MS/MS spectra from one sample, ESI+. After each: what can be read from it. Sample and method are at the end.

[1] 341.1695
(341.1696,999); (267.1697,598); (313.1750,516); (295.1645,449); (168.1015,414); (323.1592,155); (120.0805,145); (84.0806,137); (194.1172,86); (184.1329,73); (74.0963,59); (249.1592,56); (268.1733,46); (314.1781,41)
Likely formula C16H24N2O6 ([M+H]+, ion C16H25N2O6+). It comes off at 4.2 min.
Peak formulas, by exact mass: 74.0963 = C4H12N+; 84.0806 = C5H10N+; 120.0805 = C8H10N+; 168.1015 = C9H14NO2+; 184.1329 = C10H18NO2+; 194.1172 = C11H16NO2+; 249.1592 = C14H21N2O2+; 267.1697 = C14H23N2O3+; 295.1645 = C15H23N2O4+; 313.1750 = C15H25N2O5+; 323.1592 = C16H23N2O5+; 341.1696 = C16H25N2O6+ (precursor)

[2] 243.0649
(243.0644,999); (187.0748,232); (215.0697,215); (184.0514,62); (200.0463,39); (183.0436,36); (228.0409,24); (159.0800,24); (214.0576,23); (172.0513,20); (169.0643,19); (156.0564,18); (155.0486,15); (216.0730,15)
The ion is C14H11O4+. It comes off at 4.2 min.
Peak formulas, by exact mass: 155.0486 = C11H7O+; 159.0800 = C11H11O+; 169.0643 = C12H9O+; 183.0436 = C12H7O2+; 184.0514 = C12H8O2+•; 187.0748 = C12H11O2+; 200.0463 = C12H8O3+•; 215.0697 = C13H11O3+; 228.0409 = C13H8O4+•; 243.0644 = C14H11O4+ (precursor)

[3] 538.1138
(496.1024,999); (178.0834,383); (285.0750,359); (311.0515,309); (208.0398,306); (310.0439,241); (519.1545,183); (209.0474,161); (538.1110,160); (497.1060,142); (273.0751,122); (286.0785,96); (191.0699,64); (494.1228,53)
No annotation. It comes off at 4.3 min.

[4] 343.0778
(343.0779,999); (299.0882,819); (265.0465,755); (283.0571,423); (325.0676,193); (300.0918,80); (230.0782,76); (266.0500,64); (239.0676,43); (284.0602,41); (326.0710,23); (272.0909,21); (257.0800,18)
Likely formula C16H16O7 ([M+Na]+, ion C16H16NaO7+). It comes off at 4.3 min.
Peak formulas, by exact mass: 239.0676 = C13H12NaO3+; 265.0465 = C14H10NaO4+; 283.0571 = C14H12NaO5+; 299.0882 = C15H16NaO5+; 325.0676 = C16H14NaO6+; 343.0779 = C16H16NaO7+ (precursor)

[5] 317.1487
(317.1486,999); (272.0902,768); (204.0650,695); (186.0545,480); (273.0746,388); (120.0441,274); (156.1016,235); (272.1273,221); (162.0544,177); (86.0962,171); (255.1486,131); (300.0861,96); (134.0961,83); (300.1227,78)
Likely formula C17H20N2O4 ([M+H]+, ion C17H21N2O4+). It comes off at 4.3 min.
Peak formulas, by exact mass: 86.0962 = C5H12N+; 120.0441 = C7H6NO+; 134.0961 = C9H12N+; 156.1016 = C8H14NO2+; 162.0544 = C9H8NO2+; 186.0545 = C11H8NO2+; 204.0650 = C11H10NO3+; 255.1486 = C16H19N2O+; 272.0902 = C15H14NO4+; 272.1273 = C16H18NO3+; 300.1227 = C17H18NO4+; 317.1486 = C17H21N2O4+ (precursor)

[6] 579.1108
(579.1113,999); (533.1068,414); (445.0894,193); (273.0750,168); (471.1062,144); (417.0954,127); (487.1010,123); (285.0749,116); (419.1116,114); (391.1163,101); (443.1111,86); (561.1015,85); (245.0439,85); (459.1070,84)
Likely formula C29H22O13 ([M+H]+, ion C29H23O13+). It comes off at 4.3 min.
Peak formulas, by exact mass: 245.0439 = C13H9O5+; 273.0750 = C15H13O5+; 285.0749 = C16H13O5+; 391.1163 = C23H19O6+; 417.0954 = C24H17O7+; 419.1116 = C24H19O7+; 443.1111 = C26H19O7+; 445.0894 = C25H17O8+; 459.1070 = C26H19O8+; 471.1062 = C27H19O8+; 487.1010 = C27H19O9+; 533.1068 = C28H21O11+; 561.1015 = C29H21O12+; 579.1113 = C29H23O13+ (precursor)

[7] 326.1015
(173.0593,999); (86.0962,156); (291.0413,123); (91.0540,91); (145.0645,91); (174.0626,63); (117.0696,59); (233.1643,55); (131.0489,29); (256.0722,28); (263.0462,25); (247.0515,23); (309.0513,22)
The ion is C18H16NO5+. Likely class: Benzene and substituted derivatives. It comes off at 4.3 min.
Peak formulas, by exact mass: 91.0540 = C7H7+; 117.0696 = C9H9+; 145.0645 = C10H9O+; 173.0593 = C11H9O2+

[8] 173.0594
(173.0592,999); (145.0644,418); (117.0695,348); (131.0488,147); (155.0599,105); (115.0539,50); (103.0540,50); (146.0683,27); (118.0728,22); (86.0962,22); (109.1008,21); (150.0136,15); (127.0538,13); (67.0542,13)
The ion is C11H9O2+. It comes off at 4.3 min.
Peak formulas, by exact mass: 103.0540 = C8H7+; 115.0539 = C9H7+; 117.0695 = C9H9+; 131.0488 = C9H7O+; 145.0644 = C10H9O+; 173.0592 = C11H9O2+ (precursor)
Structure candidates for C11H8O2 [M+H]+, most likely first: 26% Menadione, CC1=CC(=O)c2ccccc2C1=O; 5% 8-methylnaphthalene-1,2-dione, Cc1cccc2c1C(=O)C(=O)C=C2; 3% 6-methylnaphthalene-1,2-dione, Cc1ccc2c(c1)C=CC(=O)C2=O; 66% none of these

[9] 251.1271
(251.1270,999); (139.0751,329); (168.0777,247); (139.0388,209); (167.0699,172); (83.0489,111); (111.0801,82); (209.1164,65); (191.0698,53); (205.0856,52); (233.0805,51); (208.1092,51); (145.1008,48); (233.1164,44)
Likely formula C14H18O4 ([M+H]+, ion C14H19O4+). It comes off at 4.3 min.
Peak formulas, by exact mass: 83.0489 = C5H7O+; 111.0801 = C7H11O+; 139.0388 = C7H7O3+; 139.0751 = C8H11O2+; 145.1008 = C11H13+; 167.0699 = C9H11O3+; 168.0777 = C9H12O3+•; 191.0698 = C11H11O3+; 205.0856 = C12H13O3+; 208.1092 = C12H16O3+•; 209.1164 = C12H17O3+; 233.1164 = C14H17O3+; 251.1270 = C14H19O4+ (precursor)

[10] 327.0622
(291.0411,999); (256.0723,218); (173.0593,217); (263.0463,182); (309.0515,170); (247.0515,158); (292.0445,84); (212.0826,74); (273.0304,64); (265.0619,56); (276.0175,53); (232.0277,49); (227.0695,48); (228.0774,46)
Likely formula C15H15ClO6 ([M+H]+, ion C15H16ClO6+). It comes off at 4.4 min.
Peak formulas, by exact mass: 173.0593 = C11H9O2+; 227.0695 = C14H11O3+; 247.0515 = C14H12ClO2+; 256.0723 = C15H12O4+•; 263.0463 = C14H12ClO3+; 265.0619 = C14H14ClO3+; 273.0304 = C15H10ClO3+; 291.0411 = C15H12ClO4+; 309.0515 = C15H14ClO5+

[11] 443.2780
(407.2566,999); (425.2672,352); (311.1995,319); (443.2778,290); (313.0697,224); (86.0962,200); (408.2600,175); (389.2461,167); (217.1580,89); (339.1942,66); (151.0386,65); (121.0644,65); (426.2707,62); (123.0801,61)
Level 4: C27H39O5+. It comes off at 4.4 min.
Peak formulas, by exact mass: 121.0644 = C8H9O+; 123.0801 = C8H11O+; 151.0386 = C8H7O3+; 217.1580 = C15H21O+; 311.1995 = C21H27O2+; 339.1942 = C22H27O3+; 389.2461 = C27H33O2+; 407.2566 = C27H35O3+; 425.2672 = C27H37O4+; 443.2778 = C27H39O5+ (precursor)

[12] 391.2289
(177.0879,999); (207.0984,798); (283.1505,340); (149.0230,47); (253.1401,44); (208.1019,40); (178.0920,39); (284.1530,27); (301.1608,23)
Putatively Hexa(methoxymethyl)melamine (C15H30N6O6, [M+H]+): COCN(COC)c1nc(N(COC)COC)nc(N(COC)COC)n1. Class: Organonitrogen compounds. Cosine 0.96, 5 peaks. It comes off at 4.4 min.
Peak formulas, by exact mass: 177.0879 = C7H9N6+; 207.0984 = C8H11N6O+; 301.1608 = C11H21N6O4+

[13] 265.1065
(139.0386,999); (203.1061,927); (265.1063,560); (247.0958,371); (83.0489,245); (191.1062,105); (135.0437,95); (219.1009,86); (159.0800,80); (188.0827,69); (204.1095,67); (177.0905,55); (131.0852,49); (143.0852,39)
The ion is C14H17O5+. It comes off at 4.4 min.
Peak formulas, by exact mass: 83.0489 = C5H7O+; 131.0852 = C10H11+; 135.0437 = C8H7O2+; 139.0386 = C7H7O3+; 159.0800 = C11H11O+; 177.0905 = C11H13O2+; 191.1062 = C12H15O2+; 203.1061 = C13H15O2+; 219.1009 = C13H15O3+; 247.0958 = C14H15O4+; 265.1063 = C14H17O5+ (precursor)

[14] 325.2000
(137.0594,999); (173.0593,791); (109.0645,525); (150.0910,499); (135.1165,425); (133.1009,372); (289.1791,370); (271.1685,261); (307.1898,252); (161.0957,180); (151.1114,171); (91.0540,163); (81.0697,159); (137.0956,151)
Formula only (level 4): ion C18H29O5+; adduct uncertain. It comes off at 4.4 min.
Peak formulas, by exact mass: 81.0697 = C6H9+; 91.0540 = C7H7+; 109.0645 = C7H9O+; 133.1009 = C10H13+; 135.1165 = C10H15+; 137.0594 = C8H9O2+; 137.0956 = C9H13O+; 151.1114 = C10H15O+; 161.0957 = C11H13O+; 173.0593 = C11H9O2+; 271.1685 = C18H23O2+; 289.1791 = C18H25O3+; 307.1898 = C18H27O4+

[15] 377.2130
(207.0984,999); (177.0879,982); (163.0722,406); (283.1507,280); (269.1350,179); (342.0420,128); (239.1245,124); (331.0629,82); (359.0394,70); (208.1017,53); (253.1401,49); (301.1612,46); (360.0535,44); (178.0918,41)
C14H28N6O6, [M+H]+, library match (level 2). SMILES COCN(CO)c1nc(N(COC)COC)nc(N(COC)COC)n1. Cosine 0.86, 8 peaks. It comes off at 4.4 min.
Peak formulas, by exact mass: 163.0722 = C6H7N6+; 177.0879 = C7H9N6+; 207.0984 = C8H11N6O+; 283.1507 = C11H19N6O3+; 301.1612 = C11H21N6O4+

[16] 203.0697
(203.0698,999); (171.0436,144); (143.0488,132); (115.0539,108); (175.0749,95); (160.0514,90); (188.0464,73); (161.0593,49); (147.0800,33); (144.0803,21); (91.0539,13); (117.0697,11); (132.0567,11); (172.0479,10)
The ion is C12H11O3+. It comes off at 4.4 min.
Peak formulas, by exact mass: 91.0539 = C7H7+; 115.0539 = C9H7+; 117.0697 = C9H9+; 143.0488 = C10H7O+; 147.0800 = C10H11O+; 160.0514 = C10H8O2+•; 161.0593 = C10H9O2+; 171.0436 = C11H7O2+; 175.0749 = C11H11O2+; 188.0464 = C11H8O3+•; 203.0698 = C12H11O3+ (precursor)

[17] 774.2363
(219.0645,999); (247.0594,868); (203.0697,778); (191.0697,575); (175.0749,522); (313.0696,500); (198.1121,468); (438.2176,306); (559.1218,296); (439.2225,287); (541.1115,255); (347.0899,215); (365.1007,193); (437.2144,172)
Not annotated. It comes off at 4.4 min.

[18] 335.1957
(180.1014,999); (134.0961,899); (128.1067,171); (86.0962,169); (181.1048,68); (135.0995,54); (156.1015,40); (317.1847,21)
Likely formula C18H26N2O4 ([M+H]+, ion C18H27N2O4+). Likely class: Carboxylic acids and derivatives. It comes off at 4.4 min.
Peak formulas, by exact mass: 86.0962 = C5H12N+; 128.1067 = C7H14NO+; 134.0961 = C9H12N+; 156.1015 = C8H14NO2+; 180.1014 = C10H14NO2+
Structure candidates for C18H26N2O4 [M+H]+, most likely first: 24% Simplicilliumtide H, CCC(C)C(NC(C)=O)C(=O)N(C)C(Cc1ccccc1)C(=O)O; 6% CC(=O)NC(CC(C)C)C(=O)N(C)C(Cc1ccccc1)C(=O)O (in silico); 70% none of these

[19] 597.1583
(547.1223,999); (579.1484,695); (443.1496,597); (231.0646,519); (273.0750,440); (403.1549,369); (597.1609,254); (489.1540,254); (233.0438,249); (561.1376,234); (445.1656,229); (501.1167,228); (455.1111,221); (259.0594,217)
Likely formula C30H28O13 ([M+H]+, ion C30H29O13+). It comes off at 4.4 min.
Peak formulas, by exact mass: 231.0646 = C13H11O4+; 233.0438 = C12H9O5+; 259.0594 = C14H11O5+; 273.0750 = C15H13O5+; 455.1111 = C27H19O7+; 489.1540 = C28H25O8+; 501.1167 = C28H21O9+; 547.1223 = C29H23O11+; 561.1376 = C30H25O11+; 579.1484 = C30H27O12+; 597.1609 = C30H29O13+ (precursor)

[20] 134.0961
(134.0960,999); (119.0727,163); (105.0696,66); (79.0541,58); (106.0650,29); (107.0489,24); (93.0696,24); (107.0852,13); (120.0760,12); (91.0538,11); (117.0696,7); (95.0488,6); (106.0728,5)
The ion is C9H12N+. May be an in-source fragment. It comes off at 4.4 min.
Peak formulas, by exact mass: 79.0541 = C6H7+; 91.0538 = C7H7+; 93.0696 = C7H9+; 105.0696 = C8H9+; 106.0650 = C7H8N+; 107.0852 = C8H11+; 117.0696 = C9H9+; 119.0727 = C8H9N+•; 134.0960 = C9H12N+ (precursor)

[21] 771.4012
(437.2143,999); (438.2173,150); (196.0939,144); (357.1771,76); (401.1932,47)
Not annotated. It comes off at 4.4 min.

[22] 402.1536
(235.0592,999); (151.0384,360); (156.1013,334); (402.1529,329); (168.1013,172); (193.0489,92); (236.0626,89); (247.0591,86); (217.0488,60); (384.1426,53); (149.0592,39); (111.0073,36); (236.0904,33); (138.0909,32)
Likely formula C21H23NO7 ([M+H]+, ion C21H24NO7+). It comes off at 4.5 min.
Peak formulas, by exact mass: 151.0384 = C8H7O3+; 156.1013 = C8H14NO2+; 168.1013 = C9H14NO2+; 193.0489 = C10H9O4+; 217.0488 = C12H9O4+; 235.0592 = C12H11O5+; 247.0591 = C13H11O5+; 384.1426 = C21H22NO6+; 402.1529 = C21H24NO7+ (precursor)

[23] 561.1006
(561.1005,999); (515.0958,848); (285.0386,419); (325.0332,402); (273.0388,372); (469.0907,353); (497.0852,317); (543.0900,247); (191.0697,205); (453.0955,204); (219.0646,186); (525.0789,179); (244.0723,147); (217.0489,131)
The ion is C29H21O12+. It comes off at 4.5 min.
Peak formulas, by exact mass: 191.0697 = C11H11O3+; 217.0489 = C12H9O4+; 219.0646 = C12H11O4+; 244.0723 = C14H12O4+•; 273.0388 = C14H9O6+; 285.0386 = C15H9O6+; 325.0332 = C17H9O7+; 453.0955 = C27H17O7+; 469.0907 = C27H17O8+; 497.0852 = C28H17O9+; 515.0958 = C28H19O10+; 525.0789 = C29H17O10+; 543.0900 = C29H19O11+; 561.1005 = C29H21O12+ (precursor)

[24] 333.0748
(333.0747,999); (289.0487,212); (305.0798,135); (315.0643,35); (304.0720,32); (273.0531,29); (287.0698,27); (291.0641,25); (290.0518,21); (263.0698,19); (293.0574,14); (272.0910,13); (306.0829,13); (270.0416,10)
The ion is C20H13O5+. It comes off at 4.5 min.
Peak formulas, by exact mass: 263.0698 = C17H11O3+; 287.0698 = C19H11O3+; 291.0641 = C18H11O4+; 304.0720 = C19H12O4+•; 305.0798 = C19H13O4+; 315.0643 = C20H11O4+; 333.0747 = C20H13O5+ (precursor)

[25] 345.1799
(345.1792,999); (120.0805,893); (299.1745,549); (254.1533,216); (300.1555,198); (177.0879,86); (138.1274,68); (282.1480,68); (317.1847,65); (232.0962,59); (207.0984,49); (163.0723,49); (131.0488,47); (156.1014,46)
Likely formula C19H24N2O4 ([M+H]+, ion C19H25N2O4+). Likely class: Carboxylic acids and derivatives. It comes off at 4.5 min.
Peak formulas, by exact mass: 120.0805 = C8H10N+; 131.0488 = C9H7O+; 138.1274 = C9H16N+; 156.1014 = C8H14NO2+; 232.0962 = C13H14NO3+; 254.1533 = C17H20NO+; 282.1480 = C18H20NO2+; 299.1745 = C18H23N2O2+; 317.1847 = C18H25N2O3+; 345.1792 = C19H25N2O4+ (precursor)

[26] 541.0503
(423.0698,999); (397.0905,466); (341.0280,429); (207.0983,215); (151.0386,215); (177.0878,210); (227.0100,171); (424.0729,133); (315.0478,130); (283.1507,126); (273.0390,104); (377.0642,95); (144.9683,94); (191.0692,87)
Not annotated. It comes off at 4.5 min.

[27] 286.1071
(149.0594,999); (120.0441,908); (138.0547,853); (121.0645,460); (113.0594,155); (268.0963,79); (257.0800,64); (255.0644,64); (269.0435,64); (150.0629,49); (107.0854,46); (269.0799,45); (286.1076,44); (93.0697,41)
Likely formula C16H15NO4 ([M+H]+, ion C16H16NO4+). Likely class: Benzene and substituted derivatives. It comes off at 4.5 min.
Peak formulas, by exact mass: 93.0697 = C7H9+; 107.0854 = C8H11+; 113.0594 = C6H9O2+; 120.0441 = C7H6NO+; 121.0645 = C8H9O+; 138.0547 = C7H8NO2+; 149.0594 = C9H9O2+; 255.0644 = C15H11O4+; 257.0800 = C15H13O4+; 268.0963 = C16H14NO3+; 269.0799 = C16H13O4+; 286.1076 = C16H16NO4+ (precursor)

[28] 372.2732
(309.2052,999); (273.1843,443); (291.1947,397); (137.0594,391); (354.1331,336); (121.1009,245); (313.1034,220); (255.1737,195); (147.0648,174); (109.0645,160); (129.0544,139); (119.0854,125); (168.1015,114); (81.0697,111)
The ion is C20H38NO5+. It comes off at 4.5 min.
Peak formulas, by exact mass: 81.0697 = C6H9+; 109.0645 = C7H9O+; 119.0854 = C9H11+; 121.1009 = C9H13+; 129.0544 = C6H9O3+; 137.0594 = C8H9O2+; 147.0648 = C6H11O4+; 168.1015 = C9H14NO2+; 255.1737 = C18H23O+; 273.1843 = C18H25O2+; 291.1947 = C18H27O3+; 309.2052 = C18H29O4+

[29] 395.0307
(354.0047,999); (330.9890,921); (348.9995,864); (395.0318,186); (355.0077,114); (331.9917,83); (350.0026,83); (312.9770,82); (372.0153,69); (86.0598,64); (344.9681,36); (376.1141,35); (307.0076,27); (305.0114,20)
Unassigned. It comes off at 4.5 min.

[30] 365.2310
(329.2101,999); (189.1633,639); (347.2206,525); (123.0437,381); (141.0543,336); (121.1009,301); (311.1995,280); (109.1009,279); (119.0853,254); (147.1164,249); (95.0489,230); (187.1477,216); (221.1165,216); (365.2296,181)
The ion is C21H33O5+. It comes off at 4.5 min.
Peak formulas, by exact mass: 95.0489 = C6H7O+; 109.1009 = C8H13+; 119.0853 = C9H11+; 121.1009 = C9H13+; 123.0437 = C7H7O2+; 141.0543 = C7H9O3+; 147.1164 = C11H15+; 187.1477 = C14H19+; 189.1633 = C14H21+; 221.1165 = C13H17O3+; 311.1995 = C21H27O2+; 329.2101 = C21H29O3+; 347.2206 = C21H31O4+; 365.2296 = C21H33O5+ (precursor)

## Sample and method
Species: Alternaria
Instrument: Q Exactive
Sample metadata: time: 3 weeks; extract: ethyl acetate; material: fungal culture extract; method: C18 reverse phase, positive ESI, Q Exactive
Title: Chemical and Genetic Fungal Diversity
